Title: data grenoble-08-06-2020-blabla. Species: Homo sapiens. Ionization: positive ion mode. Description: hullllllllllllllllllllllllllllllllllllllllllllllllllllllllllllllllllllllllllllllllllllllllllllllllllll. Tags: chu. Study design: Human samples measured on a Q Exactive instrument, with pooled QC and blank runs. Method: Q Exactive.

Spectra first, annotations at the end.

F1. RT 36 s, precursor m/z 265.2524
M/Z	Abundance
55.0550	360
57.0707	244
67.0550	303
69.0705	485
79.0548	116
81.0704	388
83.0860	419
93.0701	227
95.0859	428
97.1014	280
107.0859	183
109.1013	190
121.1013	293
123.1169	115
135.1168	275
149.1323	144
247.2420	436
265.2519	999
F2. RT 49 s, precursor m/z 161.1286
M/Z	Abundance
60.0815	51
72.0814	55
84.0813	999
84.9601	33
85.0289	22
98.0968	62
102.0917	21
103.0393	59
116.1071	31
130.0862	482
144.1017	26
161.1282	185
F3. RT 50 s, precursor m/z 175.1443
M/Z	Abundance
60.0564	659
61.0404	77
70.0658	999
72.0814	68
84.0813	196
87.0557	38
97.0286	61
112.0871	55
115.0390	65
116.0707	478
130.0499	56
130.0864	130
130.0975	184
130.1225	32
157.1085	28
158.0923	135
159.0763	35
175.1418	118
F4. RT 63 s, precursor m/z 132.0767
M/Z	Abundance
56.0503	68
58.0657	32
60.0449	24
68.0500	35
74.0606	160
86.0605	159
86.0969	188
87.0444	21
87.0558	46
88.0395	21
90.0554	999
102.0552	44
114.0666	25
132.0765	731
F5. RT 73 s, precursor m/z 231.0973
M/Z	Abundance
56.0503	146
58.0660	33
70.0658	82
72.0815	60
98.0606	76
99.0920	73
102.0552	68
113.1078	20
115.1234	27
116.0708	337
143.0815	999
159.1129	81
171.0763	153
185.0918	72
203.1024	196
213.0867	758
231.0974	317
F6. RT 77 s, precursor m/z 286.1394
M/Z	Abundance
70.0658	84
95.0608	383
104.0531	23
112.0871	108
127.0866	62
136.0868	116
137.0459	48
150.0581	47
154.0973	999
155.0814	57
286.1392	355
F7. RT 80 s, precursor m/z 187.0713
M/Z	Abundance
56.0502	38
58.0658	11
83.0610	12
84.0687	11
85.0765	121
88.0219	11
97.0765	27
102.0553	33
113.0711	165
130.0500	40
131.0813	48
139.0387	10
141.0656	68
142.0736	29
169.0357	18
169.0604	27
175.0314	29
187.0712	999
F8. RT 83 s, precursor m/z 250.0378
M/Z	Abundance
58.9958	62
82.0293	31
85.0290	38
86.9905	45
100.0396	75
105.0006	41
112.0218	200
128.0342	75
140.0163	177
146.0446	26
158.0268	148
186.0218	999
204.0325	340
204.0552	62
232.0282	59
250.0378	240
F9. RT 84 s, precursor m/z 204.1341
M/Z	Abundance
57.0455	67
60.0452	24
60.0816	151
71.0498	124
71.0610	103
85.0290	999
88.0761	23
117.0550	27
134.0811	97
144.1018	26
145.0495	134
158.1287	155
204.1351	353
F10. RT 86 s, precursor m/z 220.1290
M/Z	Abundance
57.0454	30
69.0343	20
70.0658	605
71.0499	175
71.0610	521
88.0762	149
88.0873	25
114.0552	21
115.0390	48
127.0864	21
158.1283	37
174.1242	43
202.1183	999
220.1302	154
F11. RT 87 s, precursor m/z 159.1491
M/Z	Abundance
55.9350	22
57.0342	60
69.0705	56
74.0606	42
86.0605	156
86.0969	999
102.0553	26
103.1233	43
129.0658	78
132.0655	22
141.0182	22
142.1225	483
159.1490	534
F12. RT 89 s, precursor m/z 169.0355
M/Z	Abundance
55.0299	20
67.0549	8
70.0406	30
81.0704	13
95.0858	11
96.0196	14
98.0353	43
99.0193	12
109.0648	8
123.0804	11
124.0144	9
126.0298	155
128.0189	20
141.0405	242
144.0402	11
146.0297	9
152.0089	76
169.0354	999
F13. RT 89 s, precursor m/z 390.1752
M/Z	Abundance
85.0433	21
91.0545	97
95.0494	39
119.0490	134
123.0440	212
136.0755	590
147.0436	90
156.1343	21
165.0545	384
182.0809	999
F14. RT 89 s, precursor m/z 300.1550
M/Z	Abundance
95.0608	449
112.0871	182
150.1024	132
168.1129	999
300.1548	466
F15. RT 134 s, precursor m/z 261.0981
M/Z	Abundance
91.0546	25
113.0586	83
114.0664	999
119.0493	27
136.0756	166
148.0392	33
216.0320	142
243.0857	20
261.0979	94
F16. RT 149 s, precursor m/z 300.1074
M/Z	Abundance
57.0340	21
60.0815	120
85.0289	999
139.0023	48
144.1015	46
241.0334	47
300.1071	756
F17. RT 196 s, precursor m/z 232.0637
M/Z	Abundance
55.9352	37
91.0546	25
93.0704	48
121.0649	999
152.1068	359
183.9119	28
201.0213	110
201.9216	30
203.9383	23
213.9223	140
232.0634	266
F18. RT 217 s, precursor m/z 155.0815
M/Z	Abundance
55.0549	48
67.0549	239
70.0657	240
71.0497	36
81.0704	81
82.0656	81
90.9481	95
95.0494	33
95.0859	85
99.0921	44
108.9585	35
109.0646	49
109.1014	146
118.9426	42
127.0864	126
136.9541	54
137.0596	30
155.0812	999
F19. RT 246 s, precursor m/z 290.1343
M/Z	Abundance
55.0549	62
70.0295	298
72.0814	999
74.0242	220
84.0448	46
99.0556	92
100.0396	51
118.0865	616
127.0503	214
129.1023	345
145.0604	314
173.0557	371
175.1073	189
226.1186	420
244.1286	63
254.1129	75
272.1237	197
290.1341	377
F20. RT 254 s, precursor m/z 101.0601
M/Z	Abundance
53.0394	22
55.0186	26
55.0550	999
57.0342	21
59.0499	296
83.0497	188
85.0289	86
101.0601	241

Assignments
F1 (265.2524): The ion is C18H33O+. Class: Fatty Acyls. Confidence 1.00.
Fragment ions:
  55.0550 C4H7+
  57.0707 C4H9+
  67.0550 C5H7+
  69.0705 C5H9+
  79.0548 C6H7+
  81.0704 C6H9+
  83.0860 C6H11+
  93.0701 C7H9+
  95.0859 C7H11+
  97.1014 C7H13+
  107.0859 C8H11+
  109.1013 C8H13+
  121.1013 C9H13+
  123.1169 C9H15+
  135.1168 C10H15+
  149.1323 C11H17+
  247.2420 C18H31+ loss of H2O
  265.2519 C18H33O+ (precursor)
F2 (161.1286): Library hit: N-Methyllysine; C7H16N2O2; [M+H]+; CNCCCCC(N)C(=O)O. Belongs to Organic acids and derivatives / Carboxylic acids and derivatives.
Fragment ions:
  84.0813 C5H10N+ loss of C2H7NO2
  98.0968 C6H12N+ loss of CH5NO2
  116.1071 C6H14NO+ loss of CH3NO
  130.0862 C6H12NO2+ loss of CH5N
  144.1017 C7H14NO2+ loss of NH3
  161.1282 C7H17N2O2+ (precursor)
F3 (175.1443): The ion is C8H19N2O2+. Class: Carboxylic acids and derivatives.
Fragment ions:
  70.0658 C4H8N+
  72.0814 C4H10N+
  84.0813 C5H10N+ loss of C3H9NO2
  116.0707 C5H10NO2+ loss of C3H9N
  130.0864 C6H12NO2+ loss of C2H7N
F4 (132.0767): Formula C4H9N3O2, ion [M+H]+. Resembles Creatine (CN(CC(=O)O)C(=N)N) but not peak for peak; possibly an isomer.
Fragment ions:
  58.0657 C3H8N+ loss of CH2N2O2
  87.0558 C3H7N2O+ loss of CH3NO
  90.0554 C3H8NO2+ loss of CH2N2
  114.0666 C4H8N3O+ loss of H2O
  132.0765 C4H10N3O2+ (precursor)
F5 (231.0973): Likely formula C9H14N2O5 ([M+H]+, ion C9H15N2O5+). Confidence 0.96.
Fragment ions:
  56.0503 C3H6N+
  70.0658 C4H8N+
  72.0815 C4H10N+
  98.0606 C5H8NO+
  99.0920 C5H11N2+
  102.0552 C4H8NO2+
  116.0708 C5H10NO2+
  143.0815 C6H11N2O2+ loss of C3H4O3
  159.1129 C7H15N2O2+ loss of C2O3
  171.0763 C7H11N2O3+ loss of C2H4O2
  185.0918 C8H13N2O3+ loss of CH2O2
  203.1024 C8H15N2O4+ loss of CO
  213.0867 C9H13N2O4+ loss of H2O
  231.0974 C9H15N2O5+ (precursor)
F6 (286.1394): Likely formula C12H19N3O5 ([M+H]+, ion C12H20N3O5+).
Fragment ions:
  70.0658 C4H8N+
  95.0608 C5H7N2+
  112.0871 C5H10N3+
  127.0866 C6H11N2O+
  136.0868 C7H10N3+
  154.0973 C7H12N3O+
  155.0814 C7H11N2O2+
  286.1392 C12H20N3O5+ (precursor)
Structure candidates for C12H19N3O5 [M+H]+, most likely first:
  CC(=O)NCCc1cn(C2OC(CO)C(O)C2O)cn1 (in silico), p=0.20
  other, p=0.80
F7 (187.0713): Likely formula C7H10N2O4 ([M+H]+, ion C7H11N2O4+).
Fragment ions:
  56.0502 C3H6N+
  58.0658 C3H8N+
  83.0610 C4H7N2+
  85.0765 C4H9N2+
  97.0765 C5H9N2+ loss of C2H2O4
  102.0553 C4H8NO2+ loss of C3H3NO2
  113.0711 C5H9N2O+ loss of C2H2O3
  130.0500 C5H8NO3+ loss of C2H3NO
  131.0813 C5H11N2O2+ loss of C2O2
  141.0656 C6H9N2O2+ loss of CH2O2
  169.0604 C7H9N2O3+ loss of H2O
  187.0712 C7H11N2O4+ (precursor)
Structure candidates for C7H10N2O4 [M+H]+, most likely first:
  2-(4-methyl-2,3-dioxopiperazin-1-yl)acetic acid, CN1CCN(CC(=O)O)C(=O)C1=O, p=0.21
  2-(4-methyl-2,5-dioxopiperazin-1-yl)acetic acid, CN1CC(=O)N(CC(=O)O)CC1=O, p=0.04
  other, p=0.75
F8 (250.0378): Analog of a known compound (O=C(O)CCC(NC(CS)C(=O)O)C(=O)O); mass difference -2.0157, -H2. Ion C8H12NO6S+, neutral C8H11NO6S. Reads as two fewer hydrogens (one more ring or double bond). The formula is firmer than the structure.
Fragment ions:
  58.9958 C2H3S+
  82.0293 C4H4NO+
  85.0290 C4H5O2+
  86.9905 C3H3OS+
  100.0396 C4H6NO2+
  105.0006 C3H5O2S+
  112.0218 C5H6NS+
  128.0342 C5H6NO3+
  140.0163 C6H6NOS+
  146.0446 C5H8NO4+
  158.0268 C6H8NO2S+ loss of C2H4O4
  186.0218 C7H8NO3S+ loss of CH2O2 + H2O
  204.0325 C7H10NO4S+ loss of CH2O2
  232.0282 C8H10NO5S+ loss of H2O
  250.0378 C8H12NO6S+ (precursor)
F9 (204.1341): Ion formula probably C8H18N3O3+.
Fragment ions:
  57.0455 C2H5N2+
  60.0816 C3H10N+
  71.0498 C4H7O+
  71.0610 C3H7N2+
  85.0290 C4H5O2+
  134.0811 C5H12NO3+ loss of C3H6N2
  158.1287 C7H16N3O+ loss of CH2O2
  204.1351 C8H18N3O3+ (precursor)
F10 (220.1290): Likely formula C8H17N3O4 ([M+H]+, ion C8H18N3O4+).
Fragment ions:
  70.0658 C4H8N+
  71.0499 C4H7O+
  71.0610 C3H7N2+
  88.0762 C4H10NO+
  115.0390 C5H7O3+
  174.1242 C7H16N3O2+ loss of CH2O2
  202.1183 C8H16N3O3+ loss of H2O
  220.1302 C8H18N3O4+ (precursor)
F11 (159.1491): [M+H]+ of C3:0 Cadaverine (C8H18N2O); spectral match. C(C)C(=O)NCCCCCN.
Fragment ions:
  57.0342 C3H5O+
  69.0705 C5H9+ loss of C3H10N2O
  74.0606 C3H8NO+ loss of C5H11N
  86.0605 C4H8NO+ loss of C4H11N
  86.0969 C5H12N+ loss of C3H7NO
  103.1233 C5H15N2+ loss of C3H4O
  142.1225 C8H16NO+ loss of NH3
  159.1490 C8H19N2O+ (precursor)
F12 (169.0355): [M+H]+, C5H4N4O3, O=c1[nH]c(=O)c2[nH]c(=O)[nH]c2[nH]1, Uric acid [level 2].
Fragment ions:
  55.0299 C2H3N2+
  96.0196 C3H2N3O+ loss of C2H3NO2
  98.0353 C3H4N3O+ loss of C2HNO2
  99.0193 C3H3N2O2+ loss of C2H2N2O
  124.0144 C4H2N3O2+ loss of CH3NO
  126.0298 C4H4N3O2+ loss of HNCO
  141.0405 C4H5N4O2+ loss of CO
  169.0354 C5H5N4O3+ (precursor)
F13 (390.1752): Ion formula probably C17H28NO9+. Confidence 0.56.
Fragment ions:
  91.0545 C7H7+
  119.0490 C8H7O+
  123.0440 C7H7O2+
  136.0755 C8H10NO+
  147.0436 C9H7O2+
  165.0545 C9H9O3+
  182.0809 C9H12NO3+
F14 (300.1550): Likely formula C13H21N3O5 ([M+H]+, ion C13H22N3O5+).
Fragment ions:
  95.0608 C5H7N2+
  112.0871 C5H10N3+
  150.1024 C8H12N3+
  168.1129 C8H14N3O+
  300.1548 C13H22N3O5+ (precursor)
Structure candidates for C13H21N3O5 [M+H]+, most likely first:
  CCC(=O)NCCc1cn(C2OC(CO)C(O)C2O)cn1, p=0.35
  other, p=0.65
F15 (261.0981): Likely formula C12H12N4O3 ([M+H]+, ion C12H13N4O3+). Confidence 0.78.
Fragment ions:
  114.0664 C4H8N3O+
  136.0756 C8H10NO+
  261.0979 C12H13N4O3+ (precursor)
Structure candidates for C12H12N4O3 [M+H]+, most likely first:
  CN1C(N)=NC(=O)C1C1(O)C(=O)Nc2ccccc21, p=0.36
  other, p=0.64
F16 (300.1074): Likely formula C13H17NO7 ([M+H]+, ion C13H18NO7+). Class: Furans.
Fragment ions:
  60.0815 C3H10N+
  85.0289 C4H5O2+
  144.1015 C7H14NO2+
  300.1071 C13H18NO7+ (precursor)
Structure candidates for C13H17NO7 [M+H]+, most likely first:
  C[N+](C)(C)CC(CC(=O)[O-])OC(=O)c1ccc(C(=O)O)o1 (in silico), p=0.20
  other, p=0.80
F17 (232.0637): Best structure, with high confidence: N-Methyltyramine sulfate, CNCCc1ccc(OS(=O)(=O)O)cc1 (C9H13NO4S, [M+H]+). Confidence 0.92.
Fragment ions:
  93.0704 C7H9+
  121.0649 C8H9O+
  152.1068 C9H14NO+ loss of SO3
  201.0213 C8H9O4S+ loss of CH5N
  232.0634 C9H14NO4S+ (precursor)
Structure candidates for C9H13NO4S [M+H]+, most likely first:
  N-Methyltyramine sulfate, CNCCc1ccc(OS(=O)(=O)O)cc1, p=0.92
  other, p=0.08
F18 (155.0815): The ion is C7H11N2O2+. Confidence 0.99.
Fragment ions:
  55.0549 C4H7+
  67.0549 C5H7+ loss of C2H4N2O2
  70.0657 C4H8N+ loss of C3H3NO2
  71.0497 C4H7O+ loss of C3H4N2O
  81.0704 C6H9+ loss of CH2N2O2
  82.0656 C5H8N+ loss of C2H3NO2
  95.0494 C6H7O+ loss of CH4N2O
  99.0921 C5H11N2+ loss of C2O2
  127.0864 C6H11N2O+ loss of CO
  155.0812 C7H11N2O2+ (precursor)
F19 (290.1343): Likely formula C11H19N3O6 ([M+H]+, ion C11H20N3O6+).
Fragment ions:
  55.0549 C4H7+
  70.0295 C3H4NO+
  72.0814 C4H10N+
  74.0242 C2H4NO2+
  84.0448 C4H6NO+
  99.0556 C4H7N2O+
  100.0396 C4H6NO2+
  118.0865 C5H12NO2+
  127.0503 C5H7N2O2+
  129.1023 C6H13N2O+
  145.0604 C5H9N2O3+
  173.0557 C6H9N2O4+
  175.1073 C7H15N2O3+
  226.1186 C10H16N3O3+ loss of CH2O2 + H2O
  272.1237 C11H18N3O5+ loss of H2O
  290.1341 C11H20N3O6+ (precursor)
Structure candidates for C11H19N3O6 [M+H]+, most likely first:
  Asp-Gly-Val, CC(C)C(NC(=O)CNC(=O)C(N)CC(=O)O)C(=O)O, p=0.14
  CC(C)C(NC(=O)CNC(=O)CC(N)C(=O)O)C(=O)O (in silico), p=0.04
  other, p=0.82
F20 (101.0601): Likely formula C5H8O2 ([M+H]+, ion C5H9O2+). Class: Lactones. Confidence 0.96.
Fragment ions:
  55.0550 C4H7+ loss of CH2O2
  59.0499 C3H7O+ loss of C2H2O
  83.0497 C5H7O+ loss of H2O
  85.0289 C4H5O2+ loss of CH4
  101.0601 C5H9O2+ (precursor)
Structure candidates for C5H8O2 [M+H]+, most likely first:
  5-valerolactone, O=C1CCCCO1, p=0.48
  pent-2-enoic acid, CCC=CC(=O)O, p=0.09
  4-ethyloxetan-2-one, CCC1CC(=O)O1, p=0.05
  other, p=0.38
